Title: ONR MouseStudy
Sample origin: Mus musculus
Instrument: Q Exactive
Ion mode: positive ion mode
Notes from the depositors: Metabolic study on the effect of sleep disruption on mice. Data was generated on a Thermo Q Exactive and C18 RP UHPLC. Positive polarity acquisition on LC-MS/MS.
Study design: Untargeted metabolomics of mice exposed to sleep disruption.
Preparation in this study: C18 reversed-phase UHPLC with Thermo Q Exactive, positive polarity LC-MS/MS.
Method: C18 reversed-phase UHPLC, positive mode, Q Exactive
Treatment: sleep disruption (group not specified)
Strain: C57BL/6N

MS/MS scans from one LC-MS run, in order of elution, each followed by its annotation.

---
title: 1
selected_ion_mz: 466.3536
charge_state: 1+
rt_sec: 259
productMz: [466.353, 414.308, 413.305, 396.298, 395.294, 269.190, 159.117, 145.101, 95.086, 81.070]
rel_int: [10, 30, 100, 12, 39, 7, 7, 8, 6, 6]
C27H48NO5+; most likely C27H44O5 as [M+NH4]+. No structure assigned. Class: Steroids and steroid derivatives. Confidence 0.93.
Ranked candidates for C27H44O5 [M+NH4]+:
- CC(=CCCC(C)C1CCC2C3C(O)CC4CC(O)CCC4(C)C3CC(O)C12C)C(=O)O: 21%
- C=CCC1C(O)C2C(CC(O)C3(C)C(C(C)CCC(=O)O)CCC23)C2(C)CCC(O)CC12: 7%
- other: 72%
Peaks:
- 81.070 C6H9+
- 95.086 C7H11+
- 145.101 C11H13+
- 159.117 C12H15+
- 395.294 C27H39O2+ loss of H9NO3
- 413.305 C27H41O3+ loss of 2 H2O + NH3
- 466.353 C27H48NO5+ (precursor)

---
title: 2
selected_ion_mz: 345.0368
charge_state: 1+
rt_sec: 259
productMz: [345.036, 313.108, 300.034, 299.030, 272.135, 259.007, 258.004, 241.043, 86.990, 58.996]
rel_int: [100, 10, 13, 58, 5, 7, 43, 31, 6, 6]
C16H13N2O3S2+; most likely C16H12N2O3S2 as [M+H]+. No structure assigned. Confidence 0.92.
Ranked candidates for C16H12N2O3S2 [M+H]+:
- O=C(O)C1CSC(C2=NC3=CC(C=c4cc(O)ccc4=C3)S2)=N1: 8%
- COc1ccc2c(ccc3nc(C4=NC(C(=O)O)CS4)sc32)c1 (in silico): 5%
- other: 87%
Peaks:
- 58.996 C2H3S+
- 86.990 C3H3OS+
- 241.043 C13H9N2OS+
- 258.004 C13H8NOS2+ loss of C3H5NO2
- 299.030 C15H11N2OS2+ loss of CH2O2
- 345.036 C16H13N2O3S2+ (precursor)

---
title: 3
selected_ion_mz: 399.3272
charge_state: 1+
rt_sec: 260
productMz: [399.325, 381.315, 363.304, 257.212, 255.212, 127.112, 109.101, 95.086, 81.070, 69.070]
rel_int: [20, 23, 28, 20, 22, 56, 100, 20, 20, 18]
The ion is C27H43O2+. Class: Steroids and steroid derivatives. Confidence 0.99.
Peaks:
- 69.070 C5H9+
- 81.070 C6H9+
- 95.086 C7H11+
- 109.101 C8H13+
- 127.112 C8H15O+
- 255.212 C19H27+
- 363.304 C27H39+ loss of 2 H2O
- 381.315 C27H41O+ loss of H2O
- 399.325 C27H43O2+ (precursor)

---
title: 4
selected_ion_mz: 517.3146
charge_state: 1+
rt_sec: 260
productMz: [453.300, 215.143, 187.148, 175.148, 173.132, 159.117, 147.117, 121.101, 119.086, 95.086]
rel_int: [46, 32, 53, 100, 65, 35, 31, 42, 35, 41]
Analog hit: ilexgeninA | CC1CCC2(C(=O)O)CCC3(C)C(=CCC4C5(C)CCC(O)C(C)(C(=O)O)C5CCC43C)C2C1(C)O | [M+H]+ | delta +13.9793 | +O -H2. Ion C30H45O7+, neutral C30H44O7. The scaffold is a hypothesis.
Peaks:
- 95.086 C7H11+
- 119.086 C9H11+
- 121.101 C9H13+
- 147.117 C11H15+
- 159.117 C12H15+
- 173.132 C13H17+
- 175.148 C13H19+
- 187.148 C14H19+
- 215.143 C15H19O+
- 453.300 C29H41O4+ loss of CH2O2 + H2O

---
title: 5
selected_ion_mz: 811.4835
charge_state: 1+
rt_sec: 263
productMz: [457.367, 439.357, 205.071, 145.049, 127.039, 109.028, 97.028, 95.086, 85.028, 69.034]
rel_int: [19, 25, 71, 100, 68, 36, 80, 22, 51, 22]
C43H71O14+; most likely C43H70O14 as [M+H]+. No structure assigned. Class: Prenol lipids. Confidence 0.99.
Peaks:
- 69.034 C4H5O+
- 85.028 C4H5O2+
- 95.086 C7H11+
- 97.028 C5H5O2+
- 109.028 C6H5O2+
- 127.039 C6H7O3+
- 145.049 C6H9O4+
- 205.071 C8H13O6+
- 439.357 C30H47O2+
- 457.367 C30H49O3+

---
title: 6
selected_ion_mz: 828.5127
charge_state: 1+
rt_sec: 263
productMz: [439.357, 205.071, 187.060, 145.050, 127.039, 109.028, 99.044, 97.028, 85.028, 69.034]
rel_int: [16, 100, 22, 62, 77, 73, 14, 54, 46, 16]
C43H74NO14+; most likely C43H70O14 as [M+NH4]+. No structure assigned. Class: Prenol lipids. Confidence 0.98.
Peaks:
- 69.034 C4H5O+
- 85.028 C4H5O2+
- 97.028 C5H5O2+
- 99.044 C5H7O2+
- 109.028 C6H5O2+
- 127.039 C6H7O3+
- 145.050 C6H9O4+
- 187.060 C8H11O5+
- 205.071 C8H13O6+
- 439.357 C30H47O2+

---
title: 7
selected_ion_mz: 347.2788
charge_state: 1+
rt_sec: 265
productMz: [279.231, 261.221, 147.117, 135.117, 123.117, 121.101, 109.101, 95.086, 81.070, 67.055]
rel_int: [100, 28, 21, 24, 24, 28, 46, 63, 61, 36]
C19H39O5+; most likely C19H38O5 as [M+H]+. No structure assigned. Class: Fatty Acyls. Confidence 0.98.
Ranked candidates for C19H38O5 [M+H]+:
- methyl 9,10,18-trihydroxyoctadecanoate, COC(=O)CCCCCCCC(O)C(O)CCCCCCCCO: 4%
- 9,18-dihydroxy-10-methoxyoctadecanoic acid, COC(CCCCCCCCO)C(O)CCCCCCCC(=O)O: 4%
- 10,18-dihydroxy-9-methoxyoctadecanoic acid, COC(CCCCCCCC(=O)O)C(O)CCCCCCCCO: 4%
- other: 88%
Peaks:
- 67.055 C5H7+
- 81.070 C6H9+
- 95.086 C7H11+
- 109.101 C8H13+
- 121.101 C9H13+
- 123.117 C9H15+
- 135.117 C10H15+
- 147.117 C11H15+
- 261.221 C18H29O+ loss of CH10O4
- 279.231 C18H31O2+ loss of CH8O3

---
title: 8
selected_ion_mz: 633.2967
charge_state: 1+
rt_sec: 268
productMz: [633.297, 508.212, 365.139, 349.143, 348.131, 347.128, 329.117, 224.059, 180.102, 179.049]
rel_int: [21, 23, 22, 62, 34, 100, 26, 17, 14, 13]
Unassigned.

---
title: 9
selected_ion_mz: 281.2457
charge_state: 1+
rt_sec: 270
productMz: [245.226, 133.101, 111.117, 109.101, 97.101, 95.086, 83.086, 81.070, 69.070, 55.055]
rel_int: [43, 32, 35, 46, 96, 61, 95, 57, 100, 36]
The ion is C18H33O2+. Class: Fatty Acyls. Confidence 1.00.
Peaks:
- 55.055 C4H7+
- 69.070 C5H9+
- 81.070 C6H9+
- 83.086 C6H11+
- 95.086 C7H11+
- 97.101 C7H13+
- 109.101 C8H13+
- 111.117 C8H15+
- 133.101 C10H13+
- 245.226 C18H29+ loss of 2 H2O

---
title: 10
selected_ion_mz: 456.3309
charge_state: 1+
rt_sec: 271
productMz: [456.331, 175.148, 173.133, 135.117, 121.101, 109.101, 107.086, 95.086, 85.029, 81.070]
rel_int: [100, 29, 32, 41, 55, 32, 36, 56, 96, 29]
Lipid: CAR 18:2;O2 (C25H45NO6, [M+H]+).
Peaks:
- 81.070 C6H9+
- 85.029 C4H5O2+
- 95.086 C7H11+
- 107.086 C8H11+
- 109.101 C8H13+
- 121.101 C9H13+
- 135.117 C10H15+
- 173.133 C13H17+
- 175.148 C13H19+
- 456.331 C25H46NO6+ (precursor)

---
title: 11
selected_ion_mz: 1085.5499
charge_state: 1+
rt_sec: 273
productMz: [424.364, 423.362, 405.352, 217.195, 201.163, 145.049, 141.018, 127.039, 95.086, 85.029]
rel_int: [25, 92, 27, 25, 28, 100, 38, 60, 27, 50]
The ion is C54H85O22+. Confidence 0.98.
Peaks:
- 85.029 C4H5O2+
- 95.086 C7H11+
- 127.039 C6H7O3+
- 141.018 C6H5O4+
- 145.049 C6H9O4+
- 201.163 C15H21+
- 217.195 C16H25+
- 405.352 C30H45+
- 423.362 C30H47O+

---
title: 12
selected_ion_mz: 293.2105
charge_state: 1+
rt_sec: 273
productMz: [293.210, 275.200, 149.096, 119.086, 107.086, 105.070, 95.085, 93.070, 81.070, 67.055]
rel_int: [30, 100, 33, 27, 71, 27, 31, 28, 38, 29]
The ion is C18H29O3+. Class: Fatty Acyls. Confidence 1.00.
Peaks:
- 67.055 C5H7+
- 81.070 C6H9+
- 93.070 C7H9+
- 95.085 C7H11+
- 105.070 C8H9+
- 107.086 C8H11+
- 119.086 C9H11+
- 149.096 C10H13O+
- 275.200 C18H27O2+ loss of H2O
- 293.210 C18H29O3+ (precursor)

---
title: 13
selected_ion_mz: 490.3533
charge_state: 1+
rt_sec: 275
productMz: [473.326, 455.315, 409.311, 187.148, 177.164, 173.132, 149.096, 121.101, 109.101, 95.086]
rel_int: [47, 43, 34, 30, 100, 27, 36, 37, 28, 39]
The ion is C29H48NO5+. Confidence 0.92.
Peaks:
- 95.086 C7H11+
- 109.101 C8H13+
- 121.101 C9H13+
- 149.096 C10H13O+
- 173.132 C13H17+
- 177.164 C13H21+
- 187.148 C14H19+
- 409.311 C28H41O2+ loss of CH7NO3
- 455.315 C29H43O4+ loss of H2O + NH3
- 473.326 C29H45O5+ loss of NH3

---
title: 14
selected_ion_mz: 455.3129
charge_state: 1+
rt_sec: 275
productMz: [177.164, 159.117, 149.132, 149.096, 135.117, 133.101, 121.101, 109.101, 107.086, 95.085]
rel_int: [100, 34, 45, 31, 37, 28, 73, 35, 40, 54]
The ion is C29H43O4+. Confidence 1.00.
Peaks:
- 95.085 C7H11+
- 107.086 C8H11+
- 109.101 C8H13+
- 121.101 C9H13+
- 133.101 C10H13+
- 135.117 C10H15+
- 149.096 C10H13O+
- 149.132 C11H17+
- 159.117 C12H15+
- 177.164 C13H21+

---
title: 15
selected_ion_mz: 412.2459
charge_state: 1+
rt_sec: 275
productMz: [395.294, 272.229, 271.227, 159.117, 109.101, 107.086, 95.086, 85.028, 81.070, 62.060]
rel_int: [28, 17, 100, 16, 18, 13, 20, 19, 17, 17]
LPE 13:0, C18H38NO7P, [M+H]+; lysophosphatidylethanolamine by its class-specific fragments.
Peaks:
- 62.060 C2H8NO+
- 81.070 C6H9+
- 85.028 C4H5O2+
- 95.086 C7H11+
- 107.086 C8H11+
- 109.101 C8H13+
- 159.117 C12H15+
- 271.227 C16H31O3+

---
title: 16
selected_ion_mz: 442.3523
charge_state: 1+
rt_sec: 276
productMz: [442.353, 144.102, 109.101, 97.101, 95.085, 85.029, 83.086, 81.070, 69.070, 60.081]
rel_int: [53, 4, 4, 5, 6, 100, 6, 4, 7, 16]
[M+H]+ of CAR 18:1;O, C25H47NO5 (rule-based lipid annotation). Only the carbons, unsaturation and extra oxygens of the chain are known.
Peaks:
- 60.081 C3H10N+
- 69.070 C5H9+
- 81.070 C6H9+
- 83.086 C6H11+
- 85.029 C4H5O2+
- 95.085 C7H11+
- 97.101 C7H13+
- 109.101 C8H13+
- 144.102 C7H14NO2+
- 442.353 C25H48NO5+ (precursor)

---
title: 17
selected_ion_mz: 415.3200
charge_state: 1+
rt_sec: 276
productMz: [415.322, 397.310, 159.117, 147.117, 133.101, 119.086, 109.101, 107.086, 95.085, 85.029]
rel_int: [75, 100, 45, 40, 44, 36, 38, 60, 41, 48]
The ion is C27H43O3+. Class: Steroids and steroid derivatives. Confidence 1.00.
Peaks:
- 85.029 C4H5O2+
- 95.085 C7H11+
- 107.086 C8H11+
- 109.101 C8H13+
- 119.086 C9H11+
- 133.101 C10H13+
- 147.117 C11H15+
- 159.117 C12H15+
- 397.310 C27H41O2+ loss of H2O
- 415.322 C27H43O3+ (precursor)

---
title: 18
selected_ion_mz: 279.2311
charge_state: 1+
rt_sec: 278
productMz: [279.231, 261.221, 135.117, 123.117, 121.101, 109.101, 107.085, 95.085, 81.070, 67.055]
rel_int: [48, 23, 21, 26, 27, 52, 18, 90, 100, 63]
The ion is C18H31O2+. Class: Fatty Acyls. Confidence 1.00.
Peaks:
- 67.055 C5H7+
- 81.070 C6H9+
- 95.085 C7H11+
- 107.085 C8H11+
- 109.101 C8H13+
- 121.101 C9H13+
- 123.117 C9H15+
- 135.117 C10H15+
- 261.221 C18H29O+ loss of H2O
- 279.231 C18H31O2+ (precursor)

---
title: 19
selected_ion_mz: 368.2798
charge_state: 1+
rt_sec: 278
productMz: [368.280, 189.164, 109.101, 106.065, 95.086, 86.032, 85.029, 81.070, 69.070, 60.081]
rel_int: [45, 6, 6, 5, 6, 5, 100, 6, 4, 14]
The ion is C21H38NO4+. Class: Fatty Acyls. Confidence 1.00.
Peaks:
- 60.081 C3H10N+
- 69.070 C5H9+
- 81.070 C6H9+
- 85.029 C4H5O2+
- 95.086 C7H11+
- 106.065 C7H8N+
- 109.101 C8H13+
- 189.164 C14H21+
- 368.280 C21H38NO4+ (precursor)

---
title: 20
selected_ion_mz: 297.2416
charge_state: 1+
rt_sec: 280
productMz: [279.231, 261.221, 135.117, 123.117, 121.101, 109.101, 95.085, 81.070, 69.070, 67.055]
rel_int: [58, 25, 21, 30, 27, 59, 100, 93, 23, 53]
The ion is C18H33O3+. Confidence 1.00.
Peaks:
- 67.055 C5H7+
- 69.070 C5H9+
- 81.070 C6H9+
- 95.085 C7H11+
- 109.101 C8H13+
- 121.101 C9H13+
- 123.117 C9H15+
- 135.117 C10H15+
- 261.221 C18H29O+ loss of 2 H2O
- 279.231 C18H31O2+ loss of H2O

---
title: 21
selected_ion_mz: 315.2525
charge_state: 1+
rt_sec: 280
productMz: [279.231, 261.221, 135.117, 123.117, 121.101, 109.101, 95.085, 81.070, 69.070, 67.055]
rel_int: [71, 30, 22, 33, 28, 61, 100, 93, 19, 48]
C18H35O4+; most likely C18H34O4 as [M+H]+. No structure assigned. Confidence 0.81.
Ranked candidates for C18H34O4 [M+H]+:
- 18-hydroxy-(9,10)-epoxy-octadecanoate, O=C(O)CCCCCCCC1OC1CCCCCCCCO: 10%
- other: 90%
Peaks:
- 67.055 C5H7+
- 69.070 C5H9+
- 81.070 C6H9+
- 95.085 C7H11+
- 109.101 C8H13+
- 121.101 C9H13+
- 123.117 C9H15+
- 135.117 C10H15+
- 261.221 C18H29O+ loss of 3 H2O
- 279.231 C18H31O2+ loss of 2 H2O

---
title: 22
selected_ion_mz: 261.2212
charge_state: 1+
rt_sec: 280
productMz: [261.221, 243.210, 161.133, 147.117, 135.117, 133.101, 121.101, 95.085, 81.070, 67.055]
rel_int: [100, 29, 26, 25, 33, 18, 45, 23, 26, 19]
The ion is C18H29O+. Class: Fatty Acyls. Confidence 1.00.
Peaks:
- 67.055 C5H7+
- 81.070 C6H9+
- 95.085 C7H11+
- 121.101 C9H13+
- 133.101 C10H13+
- 135.117 C10H15+
- 147.117 C11H15+
- 161.133 C12H17+
- 243.210 C18H27+ loss of H2O
- 261.221 C18H29O+ (precursor)

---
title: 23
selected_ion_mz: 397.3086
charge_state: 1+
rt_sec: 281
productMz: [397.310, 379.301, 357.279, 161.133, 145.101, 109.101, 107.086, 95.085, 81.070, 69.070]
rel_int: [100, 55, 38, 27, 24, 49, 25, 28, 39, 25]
The ion is C27H41O2+. Class: Steroids and steroid derivatives. Confidence 1.00.
Peaks:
- 69.070 C5H9+
- 81.070 C6H9+
- 95.085 C7H11+
- 107.086 C8H11+
- 109.101 C8H13+
- 145.101 C11H13+
- 161.133 C12H17+
- 357.279 C24H37O2+ loss of C3H4
- 379.301 C27H39O+ loss of H2O
- 397.310 C27H41O2+ (precursor)

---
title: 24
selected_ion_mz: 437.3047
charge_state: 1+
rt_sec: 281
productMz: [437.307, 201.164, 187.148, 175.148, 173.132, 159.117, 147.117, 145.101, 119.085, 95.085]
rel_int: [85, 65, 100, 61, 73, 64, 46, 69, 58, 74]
The ion is C29H41O3+. Confidence 1.00.
Peaks:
- 95.085 C7H11+
- 119.085 C9H11+
- 145.101 C11H13+
- 147.117 C11H15+
- 159.117 C12H15+
- 173.132 C13H17+
- 175.148 C13H19+
- 187.148 C14H19+
- 201.164 C15H21+
- 437.307 C29H41O3+ (precursor)

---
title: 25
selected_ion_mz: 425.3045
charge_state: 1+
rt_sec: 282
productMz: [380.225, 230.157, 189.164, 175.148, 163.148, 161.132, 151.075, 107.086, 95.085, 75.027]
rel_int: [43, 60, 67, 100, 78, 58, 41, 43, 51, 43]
C28H41O3+; most likely C28H40O3 as [M+H]+. No structure assigned. Confidence 0.85.
Peaks:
- 95.085 C7H11+
- 107.086 C8H11+
- 151.075 C9H11O2+
- 161.132 C12H17+
- 163.148 C12H19+
- 175.148 C13H19+
- 189.164 C14H21+

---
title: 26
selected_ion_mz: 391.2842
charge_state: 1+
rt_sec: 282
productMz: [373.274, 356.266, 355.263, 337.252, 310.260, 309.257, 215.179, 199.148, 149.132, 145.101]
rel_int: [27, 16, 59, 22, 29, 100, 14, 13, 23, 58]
C24H38O4, seen as [M+H]+. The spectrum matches 12-Ketolithocholic acid, CC(CCC(=O)O)C1CCC2C3CCC4CC(O)CCC4(C)C3CC(=O)C12C (MSI level 2). Class: Lipids and lipid-like molecules > Steroids and steroid derivatives.
Peaks:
- 145.101 C11H13+
- 149.132 C11H17+
- 199.148 C15H19+
- 215.179 C16H23+
- 309.257 C23H33+ loss of CH6O4
- 337.252 C24H33O+ loss of 3 H2O
- 355.263 C24H35O2+ loss of 2 H2O
- 373.274 C24H37O3+ loss of H2O

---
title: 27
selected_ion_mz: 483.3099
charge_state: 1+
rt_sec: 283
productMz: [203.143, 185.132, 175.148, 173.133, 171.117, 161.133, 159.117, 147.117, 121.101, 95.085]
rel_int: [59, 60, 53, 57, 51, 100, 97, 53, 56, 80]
The ion is C30H43O5+. Confidence 0.99.
Peaks:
- 95.085 C7H11+
- 121.101 C9H13+
- 147.117 C11H15+
- 159.117 C12H15+
- 161.133 C12H17+
- 171.117 C13H15+
- 173.133 C13H17+
- 175.148 C13H19+
- 185.132 C14H17+
- 203.143 C14H19O+

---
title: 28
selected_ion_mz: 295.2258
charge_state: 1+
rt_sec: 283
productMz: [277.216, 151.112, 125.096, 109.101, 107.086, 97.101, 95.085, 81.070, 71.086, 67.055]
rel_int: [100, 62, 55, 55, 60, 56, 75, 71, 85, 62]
The ion is C18H31O3+. Class: Fatty Acyls. Confidence 1.00.
Peaks:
- 67.055 C5H7+
- 71.086 C5H11+
- 81.070 C6H9+
- 95.085 C7H11+
- 97.101 C7H13+
- 107.086 C8H11+
- 109.101 C8H13+
- 125.096 C8H13O+
- 151.112 C10H15O+
- 277.216 C18H29O2+ loss of H2O

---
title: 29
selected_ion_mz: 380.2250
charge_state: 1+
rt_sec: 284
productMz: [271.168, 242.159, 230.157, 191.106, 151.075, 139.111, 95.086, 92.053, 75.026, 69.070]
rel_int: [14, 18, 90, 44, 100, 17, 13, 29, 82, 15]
The ion is C21H34NO3S+. Class: Benzopyrans. Confidence 1.00.
Peaks:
- 69.070 C5H9+
- 75.026 C3H7S+
- 92.053 C3H10NS+
- 95.086 C7H11+
- 139.111 C9H15O+
- 151.075 C9H11O2+
- 191.106 C12H15O2+
- 230.157 C12H24NOS+
- 242.159 C13H24NOS+

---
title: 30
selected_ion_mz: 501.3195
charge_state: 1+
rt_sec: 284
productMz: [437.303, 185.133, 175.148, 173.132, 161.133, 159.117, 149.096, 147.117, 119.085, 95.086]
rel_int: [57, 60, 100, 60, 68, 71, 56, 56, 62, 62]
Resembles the [M+H]+ spectrum of ilexgeninA (CC1CCC2(C(=O)O)CCC3(C)C(=CCC4C5(C)CCC(O)C(C)(C(=O)O)C5CCC43C)C2C1(C)O, m/z 503.3367); the precursor differs by -H2. Ion C30H45O6+, neutral C30H44O6. Treat the relationship as a lead only.
Peaks:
- 95.086 C7H11+
- 119.085 C9H11+
- 147.117 C11H15+
- 159.117 C12H15+
- 161.133 C12H17+
- 173.132 C13H17+
- 175.148 C13H19+
- 185.133 C14H17+
- 437.303 C29H41O3+ loss of CH2O2 + H2O

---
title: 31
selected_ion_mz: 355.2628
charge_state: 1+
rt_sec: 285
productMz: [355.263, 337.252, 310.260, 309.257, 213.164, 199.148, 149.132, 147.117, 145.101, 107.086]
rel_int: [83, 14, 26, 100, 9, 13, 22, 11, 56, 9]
The ion is C24H35O2+. Class: Steroids and steroid derivatives. Possibly formed in the source. Confidence 1.00.
Peaks:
- 107.086 C8H11+
- 145.101 C11H13+
- 147.117 C11H15+
- 149.132 C11H17+
- 199.148 C15H19+
- 213.164 C16H21+
- 309.257 C23H33+ loss of CH2O2
- 337.252 C24H33O+ loss of H2O
- 355.263 C24H35O2+ (precursor)

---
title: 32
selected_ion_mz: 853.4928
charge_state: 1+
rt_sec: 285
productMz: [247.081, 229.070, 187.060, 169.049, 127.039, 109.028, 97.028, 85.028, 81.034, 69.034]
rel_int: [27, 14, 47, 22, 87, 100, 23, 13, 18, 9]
C45H73O15+; most likely C45H72O15 as [M+H]+. No structure assigned. Confidence 0.96.
Peaks:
- 69.034 C4H5O+
- 81.034 C5H5O+
- 85.028 C4H5O2+
- 97.028 C5H5O2+
- 109.028 C6H5O2+
- 127.039 C6H7O3+
- 169.049 C8H9O4+
- 187.060 C8H11O5+
- 229.070 C10H13O6+
- 247.081 C10H15O7+

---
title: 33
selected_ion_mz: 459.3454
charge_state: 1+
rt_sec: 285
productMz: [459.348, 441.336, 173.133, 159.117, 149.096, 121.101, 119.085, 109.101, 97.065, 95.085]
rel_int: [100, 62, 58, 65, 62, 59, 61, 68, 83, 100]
The ion is C29H47O4+. Confidence 1.00.
Peaks:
- 95.085 C7H11+
- 97.065 C6H9O+
- 109.101 C8H13+
- 119.085 C9H11+
- 121.101 C9H13+
- 149.096 C10H13O+
- 159.117 C12H15+
- 173.133 C13H17+
- 441.336 C29H45O3+ loss of H2O
- 459.348 C29H47O4+ (precursor)

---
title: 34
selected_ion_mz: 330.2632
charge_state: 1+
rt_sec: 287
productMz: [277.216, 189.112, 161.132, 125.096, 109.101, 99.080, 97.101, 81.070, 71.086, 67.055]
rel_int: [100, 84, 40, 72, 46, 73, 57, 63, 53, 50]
C18H36NO4+; most likely C18H32O4 as [M+NH4]+. No structure assigned. Class: Fatty Acyls. Confidence 0.97.
Peaks:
- 67.055 C5H7+
- 71.086 C5H11+
- 81.070 C6H9+
- 97.101 C7H13+
- 99.080 C6H11O+
- 109.101 C8H13+
- 125.096 C8H13O+
- 161.132 C12H17+
- 189.112 C9H17O4+
- 277.216 C18H29O2+ loss of 2 H2O + NH3

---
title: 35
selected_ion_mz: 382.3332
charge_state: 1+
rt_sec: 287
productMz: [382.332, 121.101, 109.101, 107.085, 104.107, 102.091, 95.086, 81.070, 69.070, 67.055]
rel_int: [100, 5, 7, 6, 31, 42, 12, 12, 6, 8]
The ion is C23H44NO3+. Class: Fatty Acyls. Confidence 1.00.
Peaks:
- 67.055 C5H7+
- 69.070 C5H9+
- 81.070 C6H9+
- 95.086 C7H11+
- 102.091 C5H12NO+
- 104.107 C5H14NO+
- 107.085 C8H11+
- 109.101 C8H13+
- 121.101 C9H13+
- 382.332 C23H44NO3+ (precursor)

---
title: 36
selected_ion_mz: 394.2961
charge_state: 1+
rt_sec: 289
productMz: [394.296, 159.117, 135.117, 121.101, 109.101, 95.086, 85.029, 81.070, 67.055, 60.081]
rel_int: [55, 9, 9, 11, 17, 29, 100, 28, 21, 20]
The ion is C23H40NO4+. Class: Fatty Acyls. Confidence 1.00.
Peaks:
- 60.081 C3H10N+
- 67.055 C5H7+
- 81.070 C6H9+
- 85.029 C4H5O2+
- 95.086 C7H11+
- 109.101 C8H13+
- 121.101 C9H13+
- 135.117 C10H15+
- 159.117 C12H15+
- 394.296 C23H40NO4+ (precursor)

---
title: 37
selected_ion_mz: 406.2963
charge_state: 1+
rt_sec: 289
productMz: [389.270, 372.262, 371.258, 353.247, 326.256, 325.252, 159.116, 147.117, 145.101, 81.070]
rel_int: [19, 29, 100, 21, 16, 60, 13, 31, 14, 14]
C24H40NO4+; most likely C24H36O4 as [M+NH4]+. No structure assigned. Class: Steroids and steroid derivatives. Confidence 0.96.
Ranked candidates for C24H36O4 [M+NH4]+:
- 3,12-Diketocholanic acid, CC(CCC(=O)O)C1CCC2C3CCC4CC(=O)CCC4(C)C3CC(=O)C12C: 45%
- 3,7-Diketocholanic acid, CC(CCC(=O)O)C1CCC2C3C(=O)CC4CC(=O)CCC4(C)C3CCC12C: 7%
- other: 48%
Peaks:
- 81.070 C6H9+
- 145.101 C11H13+
- 147.117 C11H15+
- 159.116 C12H15+
- 325.252 C23H33O+ loss of CH7NO3
- 353.247 C24H33O2+ loss of 2 H2O + NH3
- 371.258 C24H35O3+ loss of H2O + NH3
- 389.270 C24H37O4+ loss of NH3

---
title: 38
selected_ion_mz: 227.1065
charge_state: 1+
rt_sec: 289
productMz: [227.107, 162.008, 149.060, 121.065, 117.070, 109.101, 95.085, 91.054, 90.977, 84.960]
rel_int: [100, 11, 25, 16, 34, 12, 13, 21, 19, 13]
Tentative composition C15H15O2+. Confidence 0.76.
Peaks:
- 91.054 C7H7+
- 95.085 C7H11+
- 117.070 C9H9+
- 121.065 C8H9O+
- 149.060 C9H9O2+ loss of C6H6
- 227.107 C15H15O2+ (precursor)
